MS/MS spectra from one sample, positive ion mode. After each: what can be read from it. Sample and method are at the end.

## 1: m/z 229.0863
229.086	100	C14H13O3+ (precursor)
214.062	5	C13H10O3+•
213.055	6	C13H9O3+ loss of CH4
211.077	1
201.056	2
199.039	1	C12H7O3+ loss of C2H6
189.055	1	C11H9O3+ loss of C3H4
188.045	1
187.077	1
187.039	6	C11H7O3+ loss of C3H6
185.058	1
176.043	2
175.039	12	C10H7O3+ loss of C4H6
173.096	1	C12H13O+ loss of C2O2
173.060	3	C11H9O2+ loss of C3H4O
171.043	1	C11H7O2+ loss of C3H6O
170.071	1
160.050	1
159.044	2	C10H7O2+ loss of C4H6O
158.072	1
157.066	1	C11H9O+ loss of C3H4O2
155.085	2	C12H11+ loss of C2H2O3
148.048	1
147.045	2	C9H7O2+ loss of C5H6O
145.064	1	C10H9O+ loss of C4H4O2
131.050	3	C9H7O+ loss of C5H6O2
128.062	1
Annotation: C14H13O3+; most likely C14H12O3 as [M+H]+. No structure assigned. Confidence 0.97. Retention time: 10.9 min.
Structure candidates for C14H12O3 [M+H]+, most likely first: Seselin, CC1(C)C=Cc2c(ccc3ccc(=O)oc23)O1: 0.19; Xanthyletin, CC1(C)C=Cc2cc3ccc(=O)oc3cc2O1: 0.11; none of these: 0.70

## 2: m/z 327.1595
327.160	100	C20H23O4+ (precursor)
311.125	3
298.115	3
297.113	11	C18H17O4+ loss of C2H6
296.140	2
285.111	9	C17H17O4+ loss of C3H6
271.095	16
270.084	2
259.103	2
256.073	2
255.066	5	C15H11O4+ loss of C5H12
253.086	6	C16H13O3+ loss of C4H10O
243.768	2
241.086	5	C15H13O3+ loss of C5H10O
241.050	9	C14H9O4+ loss of C6H14
240.076	3
239.071	24	C15H11O3+ loss of C5H12O
238.065	2
229.048	2	C13H9O4+ loss of C7H14
227.073	5
225.093	2
217.048	2
213.057	3
211.080	3
203.038	3
200.049	2
183.086	4
159.046	2
Annotation: C20H23O4+; most likely C20H22O4 as [M+H]+. No structure assigned. Confidence 0.95. Retention time: 10.9 min.
Structure candidates for C20H22O4 [M+H]+, most likely first: Dentatin, C=CC(C)(C)c1c2c(c(OC)c3ccc(=O)oc13)C=CC(C)(C)O2: 0.29; C=CC(C)(C)c1c(OC)c2c(c3ccc(=O)oc13)OC(C)(C)C=C2: 0.17; none of these: 0.54

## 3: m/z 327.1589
327.160	100	C20H23O4+ (precursor)
297.111	10	C18H17O4+ loss of C2H6
286.116	3
285.112	13	C17H17O4+ loss of C3H6
281.083	3
273.099	2
272.100	5
271.096	18	C16H15O4+ loss of C4H8
267.266	2
259.107	5
257.081	4	C15H13O4+ loss of C5H10
255.103	2
255.062	4
253.090	3
243.888	2
241.048	5	C14H9O4+ loss of C6H14
240.075	3
239.070	22	C15H11O3+ loss of C5H12O
229.046	2
227.072	4
225.087	2
217.053	2
213.056	9
211.076	2	C14H11O2+
197.094	3
185.060	5	C12H9O2+
175.040	3	C10H7O3+
155.084	3
Annotation: C20H23O4+; most likely C20H22O4 as [M+H]+. No structure assigned. Confidence 0.95. Retention time: 10.9 min.
Structure candidates for C20H22O4 [M+H]+, most likely first: Dentatin, C=CC(C)(C)c1c2c(c(OC)c3ccc(=O)oc13)C=CC(C)(C)O2: 0.29; C=CC(C)(C)c1c(OC)c2c(c3ccc(=O)oc13)OC(C)(C)C=C2: 0.17; none of these: 0.54

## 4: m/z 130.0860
130.087	100	C6H12NO2+ (precursor)
111.022	6
106.017	5
97.009	5
84.080	26	C5H10N+ loss of CH2O2
Annotation: C6H12NO2+; most likely C6H11NO2 as [M+H]+. No structure assigned. Class: Carboxylic acids and derivatives. Confidence 0.97. Retention time: 11.3 min.
Structure candidates for C6H11NO2 [M+H]+, most likely first: cycloleucine, NC1(C(=O)O)CCCC1: 0.26; none of these: 0.74

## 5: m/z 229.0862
229.087	100	C14H13O3+ (precursor)
214.062	3	C13H10O3+•
213.054	4	C13H9O3+ loss of CH4
211.077	1
201.053	2	C12H9O3+ loss of C2H4
197.061	1
189.053	1	C11H9O3+ loss of C3H4
188.042	1
187.074	2	C12H11O2+ loss of C2H2O
187.040	6	C11H7O3+ loss of C3H6
186.068	1
185.059	1	C12H9O2+ loss of C2H4O
183.080	1	C13H11O+ loss of CH2O2
176.043	3
175.039	12	C10H7O3+ loss of C4H6
173.059	1
171.046	1
169.064	1	C12H9O+ loss of C2H4O2
163.038	1
159.045	3	C10H7O2+ loss of C4H6O
158.073	1
155.085	2	C12H11+ loss of C2H2O3
153.071	1
147.045	2	C9H7O2+ loss of C5H6O
144.058	1
131.049	3	C9H7O+ loss of C5H6O2
128.063	1
119.049	1	C8H7O+
Annotation: Composition C14H13O3+; not identified further. Confidence 1.00. Retention time: 11.4 min.

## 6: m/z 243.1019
243.102	100	C15H15O3+ (precursor)
216.118	6
213.055	7	C13H9O3+ loss of C2H6
212.085	11
211.076	9	C14H11O2+ loss of CH4O
203.065	5
201.052	23
190.058	6
189.055	63	C11H9O3+ loss of C4H6
188.045	5
187.072	3
187.039	22	C11H7O3+ loss of C4H8
185.060	4	C12H9O2+ loss of C3H6O
183.078	4
177.052	3
176.043	4
175.039	7	C10H7O3+ loss of C5H8
174.026	3
173.060	10	C11H9O2+ loss of C4H6O
159.047	7
158.069	4
155.084	3
145.067	5
131.048	25	C9H7O+
129.070	3	C10H9+
128.062	6
121.064	4	C8H9O+
118.971	3
Annotation: Composition C15H15O3+; not identified further. Class: Coumarins and derivatives. Confidence 1.00. Retention time: 11.4 min.

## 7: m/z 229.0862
229.086	100	C14H13O3+ (precursor)
215.064	1
214.062	2	C13H10O3+•
213.055	5	C13H9O3+ loss of CH4
211.075	2	C14H11O2+ loss of H2O
201.090	1	C13H13O2+ loss of CO
201.053	1
200.048	1
189.054	1	C11H9O3+ loss of C3H4
188.043	1
187.076	2	C12H11O2+ loss of C2H2O
187.039	6	C11H7O3+ loss of C3H6
186.061	1
185.060	1	C12H9O2+ loss of C2H4O
183.081	1	C13H11O+ loss of CH2O2
176.042	1
175.039	12	C10H7O3+ loss of C4H6
173.059	1	C11H9O2+ loss of C3H4O
170.072	1
169.064	1	C12H9O+ loss of C2H4O2
168.056	1
167.086	1	C13H11+ loss of CH2O3
159.044	3	C10H7O2+ loss of C4H6O
158.074	1
155.086	1	C12H11+ loss of C2H2O3
147.044	2	C9H7O2+ loss of C5H6O
145.066	1
131.050	3
Annotation: Composition C14H13O3+; not identified further. Class: Coumarins and derivatives. Confidence 1.00. Retention time: 11.4 min.

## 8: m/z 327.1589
327.160	100	C20H23O4+ (precursor)
325.159	5
311.136	4
297.113	28	C18H17O4+ loss of C2H6
295.136	3
286.117	6
285.110	22
281.079	3
271.097	26	C16H15O4+ loss of C4H8
269.117	4	C17H17O3+ loss of C3H6O
267.098	4
259.098	11	C15H15O4+ loss of C5H8
256.072	4	C15H12O4+•
255.065	5	C15H11O4+ loss of C5H12
253.098	5
243.877	4
243.072	3
241.081	4
241.050	8	C14H9O4+ loss of C6H14
239.070	31	C15H11O3+ loss of C5H12O
230.083	4
227.070	5	C14H11O3+
213.054	7	C13H9O3+
211.077	8
197.058	3
183.085	5
175.038	6	C10H7O3+
118.970	3
Annotation: C20H23O4+; most likely C20H22O4 as [M+H]+. No structure assigned. Confidence 0.90. Retention time: 11.4 min.
Structure candidates for C20H22O4 [M+H]+, most likely first: Dentatin, C=CC(C)(C)c1c2c(c(OC)c3ccc(=O)oc13)C=CC(C)(C)O2: 0.28; C=CC(C)(C)c1c(OC)c2c(c3ccc(=O)oc13)OC(C)(C)C=C2: 0.17; none of these: 0.55

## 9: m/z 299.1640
299.162	7	C19H23O3+ (precursor)
297.137	8
289.019	7
267.001	7
262.105	6
257.267	7
252.915	10
252.886	10
251.909	6
250.851	6
241.139	8
233.758	9
232.868	6
232.111	8
231.102	49	C14H15O3+ loss of C5H8
228.074	15
223.132	8	C13H19O3+ loss of C6H4
217.880	8
213.054	25	C13H9O3+ loss of C6H14
189.054	9	C11H9O3+
188.043	7
187.036	19
185.060	9	C12H9O2+
184.882	9
176.042	11
175.039	100	C10H7O3+
147.047	13
123.087	11
Annotation: C19H23O3+; most likely C19H22O3 as [M+H]+. No structure assigned. Confidence 0.91. Retention time: 11.6 min.
Structure candidates for C19H22O3 [M+H]+, most likely first: 8-(3',3'-dimethylallyl)-7-(3',3'-dimethylallyloxy)coumarin, CC(C)=CCOc1ccc2ccc(=O)oc2c1CC=C(C)C: 0.38; 7-(3-methylbut-2-enoxy)-6-(3-methylbut-2-enyl)chromen-2-one, CC(C)=CCOc1cc2oc(=O)ccc2cc1CC=C(C)C: 0.05; 7-(3-methylbut-1-enoxy)-8-(3-methylbut-1-enyl)chromen-2-one, CC(C)C=COc1ccc2ccc(=O)oc2c1C=CC(C)C: 0.03; none of these: 0.54

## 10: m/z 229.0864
229.086	100	C14H13O3+ (precursor)
214.062	4	C13H10O3+•
213.055	7	C13H9O3+ loss of CH4
211.074	1	C14H11O2+ loss of H2O
202.059	1
201.094	1
201.056	2
200.049	1
188.042	1
187.075	2	C12H11O2+ loss of C2H2O
187.038	6	C11H7O3+ loss of C3H6
186.068	1
185.062	1
183.080	1	C13H11O+ loss of CH2O2
176.043	1
175.039	13	C10H7O3+ loss of C4H6
173.094	1
173.061	1
171.045	1
169.065	1	C12H9O+ loss of C2H4O2
159.046	3
158.073	1	C11H10O+•
155.085	1	C12H11+ loss of C2H2O3
147.044	2	C9H7O2+ loss of C5H6O
145.099	1
131.050	3	C9H7O+ loss of C5H6O2
130.075	1
128.062	1
Annotation: Composition C14H13O3+; not identified further. Class: Coumarins and derivatives. Confidence 1.00. Retention time: 12.0 min.

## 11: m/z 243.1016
243.103	100	C15H15O3+ (precursor)
238.887	4
229.087	6
227.076	12
215.070	6	C13H11O3+ loss of C2H4
213.055	11	C13H9O3+ loss of C2H6
211.075	11	C14H11O2+ loss of CH4O
210.068	4
202.062	6
201.053	20
191.150	5
189.055	67	C11H9O3+ loss of C4H6
188.042	4
187.044	10
183.078	7
177.055	5	C10H9O3+ loss of C5H6
175.039	8	C10H7O3+ loss of C5H8
173.060	11	C11H9O2+ loss of C4H6O
161.060	5	C10H9O2+ loss of C5H6O
159.044	8	C10H7O2+ loss of C5H8O
155.087	5
143.052	7
138.103	5
132.968	4
131.048	36	C9H7O+
128.060	7
116.971	4
115.048	4
Annotation: Composition C15H15O3+; not identified further. Confidence 1.00. Retention time: 12.0 min.

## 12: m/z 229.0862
229.087	100	C14H13O3+ (precursor)
215.068	1
214.061	4	C13H10O3+•
213.055	5	C13H9O3+ loss of CH4
211.076	1	C14H11O2+ loss of H2O
201.054	2	C12H9O3+ loss of C2H4
189.055	1	C11H9O3+ loss of C3H4
188.044	1
187.076	2	C12H11O2+ loss of C2H2O
187.040	4
186.069	1
185.058	1
176.041	2
175.039	11	C10H7O3+ loss of C4H6
173.059	1	C11H9O2+ loss of C3H4O
171.043	1	C11H7O2+ loss of C3H6O
169.064	1	C12H9O+ loss of C2H4O2
160.046	1
159.044	3	C10H7O2+ loss of C4H6O
157.062	1
155.086	1	C12H11+ loss of C2H2O3
147.043	1	C9H7O2+ loss of C5H6O
145.955	1
131.049	2	C9H7O+ loss of C5H6O2
129.073	1
128.064	1
119.049	1	C8H7O+
115.054	1	C9H7+
Annotation: C14H13O3+; most likely C14H12O3 as [M+H]+. No structure assigned. Confidence 0.97. Retention time: 12.5 min.
Structure candidates for C14H12O3 [M+H]+, most likely first: Seselin, CC1(C)C=Cc2c(ccc3ccc(=O)oc23)O1: 0.19; Xanthyletin, CC1(C)C=Cc2cc3ccc(=O)oc3cc2O1: 0.11; none of these: 0.70

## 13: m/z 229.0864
229.087	100	C14H13O3+ (precursor)
214.060	3
213.055	9	C13H9O3+ loss of CH4
211.075	2	C14H11O2+ loss of H2O
201.091	1	C13H13O2+ loss of CO
201.056	2
189.054	1	C11H9O3+ loss of C3H4
188.079	1
187.075	2	C12H11O2+ loss of C2H2O
187.039	5	C11H7O3+ loss of C3H6
186.067	1
185.059	1	C12H9O2+ loss of C2H4O
182.069	1
176.042	3
175.038	13	C10H7O3+ loss of C4H6
174.068	1
173.058	1
163.968	1
160.051	1
159.043	2
155.086	2	C12H11+ loss of C2H2O3
147.046	2
145.099	1
145.064	2	C10H9O+ loss of C4H4O2
131.049	2	C9H7O+ loss of C5H6O2
119.050	1
116.948	1
115.054	1	C9H7+
Annotation: C14H13O3+; most likely C14H12O3 as [M+H]+. No structure assigned. Confidence 0.96. Retention time: 12.5 min.
Structure candidates for C14H12O3 [M+H]+, most likely first: Seselin, CC1(C)C=Cc2c(ccc3ccc(=O)oc23)O1: 0.19; Xanthyletin, CC1(C)C=Cc2cc3ccc(=O)oc3cc2O1: 0.11; none of these: 0.70

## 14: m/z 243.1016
243.102	100	C15H15O3+ (precursor)
238.875	2
229.087	2
227.074	4
215.751	3
212.082	3
211.071	3
203.075	4
201.054	14	C12H9O3+ loss of C3H6
190.061	4
189.054	47	C11H9O3+ loss of C4H6
188.072	5
187.037	11
186.036	3
185.060	5	C12H9O2+ loss of C3H6O
176.049	2
175.039	11	C10H7O3+ loss of C5H8
173.059	5	C11H9O2+ loss of C4H6O
172.055	2
159.045	6
158.032	3
155.086	3	C12H11+ loss of C3H4O3
145.062	3
131.048	20	C9H7O+
128.061	4
116.059	3
115.078	2
115.052	3
Annotation: Composition C15H15O3+; not identified further. Confidence 1.00. Retention time: 12.6 min.

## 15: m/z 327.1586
327.158	100	C20H23O4+ (precursor)
325.176	6
311.129	9	C19H19O4+ loss of CH4
297.112	21	C18H17O4+ loss of C2H6
286.115	3
285.111	31	C17H17O4+ loss of C3H6
281.116	5	C18H17O3+ loss of C2H6O
272.099	3
271.097	32	C16H15O4+ loss of C4H8
261.893	5
259.098	6	C15H15O4+ loss of C5H8
255.064	7	C15H11O4+ loss of C5H12
253.089	9
242.055	5
241.083	4
241.048	4
240.073	6
239.069	23	C15H11O3+ loss of C5H12O
221.059	4
213.056	6
212.080	9
211.075	5	C14H11O2+
210.086	4
203.033	3	C11H7O4+
197.087	4
185.060	4	C12H9O2+
181.061	3
123.041	4
Annotation: C20H23O4+; most likely C20H22O4 as [M+H]+. No structure assigned. Confidence 0.92. Retention time: 12.6 min.
Structure candidates for C20H22O4 [M+H]+, most likely first: Dentatin, C=CC(C)(C)c1c2c(c(OC)c3ccc(=O)oc13)C=CC(C)(C)O2: 0.29; C=CC(C)(C)c1c(OC)c2c(c3ccc(=O)oc13)OC(C)(C)C=C2: 0.17; none of these: 0.54

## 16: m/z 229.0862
229.086	100	C14H13O3+ (precursor)
214.061	4
213.055	9	C13H9O3+ loss of CH4
211.075	1	C14H11O2+ loss of H2O
202.063	1
201.055	3	C12H9O3+ loss of C2H4
199.044	1
189.058	1
188.044	1
187.074	2
187.038	7	C11H7O3+ loss of C3H6
186.067	1
176.045	1
175.038	13	C10H7O3+ loss of C4H6
173.094	1
169.069	1
165.072	1
163.964	1
159.044	4	C10H7O2+ loss of C4H6O
158.075	1
147.046	1
145.064	1	C10H9O+ loss of C4H4O2
131.050	2	C9H7O+ loss of C5H6O2
129.067	1
119.045	1
117.958	1
117.070	1	C9H9+
115.055	1	C9H7+
Annotation: C14H13O3+; most likely C14H12O3 as [M+H]+. No structure assigned. Confidence 0.95. Retention time: 13.1 min.
Structure candidates for C14H12O3 [M+H]+, most likely first: Seselin, CC1(C)C=Cc2c(ccc3ccc(=O)oc23)O1: 0.19; Xanthyletin, CC1(C)C=Cc2cc3ccc(=O)oc3cc2O1: 0.11; none of these: 0.70

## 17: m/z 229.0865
229.087	100	C14H13O3+ (precursor)
214.062	4	C13H10O3+•
213.055	7	C13H9O3+ loss of CH4
211.073	1
202.097	1
202.062	1
201.091	1	C13H13O2+ loss of CO
201.055	2	C12H9O3+ loss of C2H4
189.058	1
187.077	3
187.040	5
185.061	2
183.082	1
176.044	2
175.039	11	C10H7O3+ loss of C4H6
173.096	1	C12H13O+ loss of C2O2
171.079	1
169.064	1	C12H9O+ loss of C2H4O2
163.969	2
159.045	3	C10H7O2+ loss of C4H6O
158.074	1
155.086	1	C12H11+ loss of C2H2O3
148.046	1
147.044	2	C9H7O2+ loss of C5H6O
142.077	1
131.049	4	C9H7O+ loss of C5H6O2
119.049	1	C8H7O+
116.953	1
Annotation: C14H13O3+; most likely C14H12O3 as [M+H]+. No structure assigned. Confidence 0.96. Retention time: 13.1 min.
Structure candidates for C14H12O3 [M+H]+, most likely first: Seselin, CC1(C)C=Cc2c(ccc3ccc(=O)oc23)O1: 0.19; Xanthyletin, CC1(C)C=Cc2cc3ccc(=O)oc3cc2O1: 0.11; none of these: 0.70

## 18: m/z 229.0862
229.087	100	C14H13O3+ (precursor)
214.061	4	C13H10O3+•
213.057	7
212.083	1
211.076	1	C14H11O2+ loss of H2O
202.056	1
201.091	1	C13H13O2+ loss of CO
201.054	3	C12H9O3+ loss of C2H4
199.038	1
189.055	1	C11H9O3+ loss of C3H4
187.077	1
187.038	5	C11H7O3+ loss of C3H6
186.979	1
185.059	2	C12H9O2+ loss of C2H4O
176.043	1
175.039	14	C10H7O3+ loss of C4H6
173.061	2
172.050	1
165.071	1
159.044	2	C10H7O2+ loss of C4H6O
155.087	1
153.071	1
152.062	1
147.044	2	C9H7O2+ loss of C5H6O
145.954	1
131.050	3	C9H7O+ loss of C5H6O2
127.054	1	C10H7+
115.055	1	C9H7+
Annotation: C14H13O3+; most likely C14H12O3 as [M+H]+. No structure assigned. Confidence 0.96. Retention time: 13.1 min.
Structure candidates for C14H12O3 [M+H]+, most likely first: Seselin, CC1(C)C=Cc2c(ccc3ccc(=O)oc23)O1: 0.19; Xanthyletin, CC1(C)C=Cc2cc3ccc(=O)oc3cc2O1: 0.11; none of these: 0.70

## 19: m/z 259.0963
259.097	100	C15H15O4+ (precursor)
244.071	6
243.066	9	C14H11O4+ loss of CH4
231.101	3	C14H15O3+ loss of CO
229.049	19	C13H9O4+ loss of C2H6
227.071	6	C14H11O3+ loss of CH4O
217.092	3
217.048	8
216.076	2
215.072	2
213.091	3	C14H13O2+ loss of CH2O2
205.048	4
203.035	2	C11H7O4+ loss of C4H8
202.087	3
202.019	3
201.053	5	C12H9O3+ loss of C3H6O
199.076	3	C13H11O2+ loss of C2H4O2
197.101	2
189.055	9	C11H9O3+ loss of C4H6O
181.064	2	C13H9O+ loss of C2H6O3
177.055	3	C10H9O3+ loss of C5H6O
173.058	2
161.063	2
159.078	2
143.088	3
134.006	2
130.077	2
115.058	2
Annotation: Composition C15H15O4+; not identified further. Confidence 1.00. Retention time: 13.6 min.
Structure candidates for C15H14O4 [M+H]+, most likely first: 5-Methoxyseselin, COc1cc2c(c3oc(=O)ccc13)C=CC(C)(C)O2: 0.09; Alloxanthoxyletin, COc1cc2oc(=O)ccc2c2c1C=CC(C)(C)O2: 0.06; 5-methoxy-2,2-dimethylpyrano[3,2-h]chromen-9-one, COc1cc2ccc(=O)oc2c2c1C=CC(C)(C)O2: 0.04; none of these: 0.81

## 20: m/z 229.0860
229.086	100	C14H13O3+ (precursor)
227.066	1
215.066	1
214.061	3	C13H10O3+•
213.053	9	C13H9O3+ loss of CH4
211.075	3	C14H11O2+ loss of H2O
201.093	1
201.055	3	C12H9O3+ loss of C2H4
200.043	1
190.924	1
187.074	2
187.039	3	C11H7O3+ loss of C3H6
186.975	1
186.068	1
185.057	3
176.040	1
175.038	13	C10H7O3+ loss of C4H6
173.062	2
163.968	1
159.044	6	C10H7O2+ loss of C4H6O
158.072	2	C11H10O+•
157.057	1
155.084	1
147.044	3	C9H7O2+ loss of C5H6O
145.957	1
131.049	2	C9H7O+ loss of C5H6O2
119.050	1
116.062	1
Annotation: Composition C14H13O3+; not identified further. Confidence 1.00. Retention time: 13.6 min.

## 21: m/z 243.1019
243.102	100	C15H15O3+ (precursor)
238.822	10
233.905	9
229.892	9
213.053	19
210.880	9
203.068	8
201.056	10
189.054	99	C11H9O3+ loss of C4H6
188.091	9
187.036	27
175.038	21	C10H7O3+ loss of C5H8
174.062	15
174.012	14
173.064	16
169.061	9
159.074	9
156.085	9
155.084	9
145.066	10	C10H9O+ loss of C5H6O2
140.059	10
135.989	10
133.976	11
131.049	38	C9H7O+
130.072	11
128.058	9
119.047	9
118.022	10
Annotation: Composition C15H15O3+; not identified further. Class: Coumarins and derivatives. Confidence 0.99. Retention time: 13.6 min.
Structure candidates, most likely first: Auraptenol, C=C(C)C(O)Cc1c(OC)ccc2ccc(=O)oc12 as [M+H-H2O]+: 0.30; Meranzin, COc1ccc2ccc(=O)oc2c1CC(O)C(C)(C)O as [M+H-2H2O]+: 0.05; 7-methoxy-8-[(1Z,3E)-penta-1,3-dienyl]chromen-2-one, CC=CC=Cc1c(OC)ccc2ccc(=O)oc12 as [M+H]+: 0.04; none of these: 0.61

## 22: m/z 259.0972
259.097	100	C15H15O4+ (precursor)
244.072	10
243.066	32	C14H11O4+ loss of CH4
241.094	2
234.917	1
230.058	2
229.048	16	C13H9O4+ loss of C2H6
228.048	3
227.068	4
217.051	7
216.075	2
216.040	1
213.056	3
206.046	1
205.051	2
203.067	2
202.081	2
202.050	1
202.025	2
201.052	2
200.048	4	C12H8O3+•
191.038	2
189.055	7	C11H9O3+ loss of C4H6O
187.038	2
173.086	1
172.086	1
171.079	3
118.968	2
Annotation: Composition C15H15O4+; not identified further. Confidence 1.00. Retention time: 14.7 min.
Structure candidates for C15H14O4 [M+H]+, most likely first: Xanthoxyletin, COc1c2c(cc3oc(=O)ccc13)OC(C)(C)C=C2: 0.10; Alloxanthoxyletin, COc1cc2oc(=O)ccc2c2c1C=CC(C)(C)O2: 0.09; Luvangetin, COc1c2c(cc3ccc(=O)oc13)C=CC(C)(C)O2: 0.08; none of these: 0.73

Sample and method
Instrument: maXis 4G
Method: maXis 4G LC-MS
Run type: blank
Dataset: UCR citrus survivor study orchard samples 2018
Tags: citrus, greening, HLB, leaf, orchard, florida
